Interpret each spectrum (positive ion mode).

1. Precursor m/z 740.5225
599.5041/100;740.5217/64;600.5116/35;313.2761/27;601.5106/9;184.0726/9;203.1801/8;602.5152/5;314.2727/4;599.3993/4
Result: Composition C41H75NO8P+; not identified further. Class: Glycerophospholipids. Retention 669 s.
Assigned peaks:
  184.0726: C5H15NO4P+
  203.1801: C15H23+
  313.2761: C19H37O3+
  599.5041: C39H67O4+ loss of C2H8NO4P
  600.5116: C35H71NO4P+ loss of C6H4O4
  740.5217: C41H75NO8P+ precursor

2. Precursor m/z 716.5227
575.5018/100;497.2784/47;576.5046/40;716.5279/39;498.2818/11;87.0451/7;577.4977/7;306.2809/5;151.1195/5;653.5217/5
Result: [M+H]+ of PE 34:2, C39H74NO8P (rule-based lipid annotation). Retention 698 s.
Assigned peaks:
  87.0451: C4H7O2+
  306.2809: C20H36NO+
  575.5018: C37H67O4+ loss of C2H8NO4P
  577.4977: C33H70O5P+ loss of C6H5NO3
  716.5279: C39H75NO8P+ precursor

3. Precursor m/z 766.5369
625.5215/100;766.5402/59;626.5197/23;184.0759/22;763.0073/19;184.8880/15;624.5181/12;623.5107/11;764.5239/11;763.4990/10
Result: Composition C43H77NO8P+; not identified further. Class: Glycerophospholipids. Retention 713 s.
Assigned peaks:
  184.0759: C12H10NO+
  625.5215: C41H69O4+ loss of C2H8NO4P
  766.5402: C43H77NO8P+ precursor

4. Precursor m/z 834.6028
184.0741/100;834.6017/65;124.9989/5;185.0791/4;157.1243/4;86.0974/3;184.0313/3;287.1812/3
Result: phosphatidylcholine; PC 40:6; C48H84NO8P; [M+H]+. Sum composition; the individual chains are not resolved. Retention 726 s.
Assigned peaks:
  124.9989: C2H6O4P+
  184.0741: C5H15NO4P+
  834.6017: C48H85NO8P+ precursor

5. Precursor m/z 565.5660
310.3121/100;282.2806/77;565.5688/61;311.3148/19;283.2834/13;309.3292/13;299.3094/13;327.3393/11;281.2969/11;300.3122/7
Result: C36H73N2O2+; most likely C36H72N2O2 as [M+H]+. No structure assigned. Retention 841 s.
Assigned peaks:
  281.2969: C18H37N2+
  282.2806: C18H36NO+
  309.3292: C20H41N2+
  310.3121: C20H40NO+
  327.3393: C20H43N2O+
  565.5688: C36H73N2O2+ precursor
Possible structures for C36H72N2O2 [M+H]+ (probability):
  N-[2-(hexadecanoylamino)ethyl]octadecanamide, CCCCCCCCCCCCCCCCCC(=O)NCCNC(=O)CCCCCCCCCCCCCCC: 52%
  other: 48%

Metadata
Organism: Mus musculus
Instrument: Bruker impact HD (Q-TOF)
Preparation in this study: Untargeted LC-MS/MS on a Bruker impact HD Q-TOF of extracts from maternal and fetal tissues, serum, urine, feces and cecal content.
Material: serum
Time: embryonic day 17.5
Study: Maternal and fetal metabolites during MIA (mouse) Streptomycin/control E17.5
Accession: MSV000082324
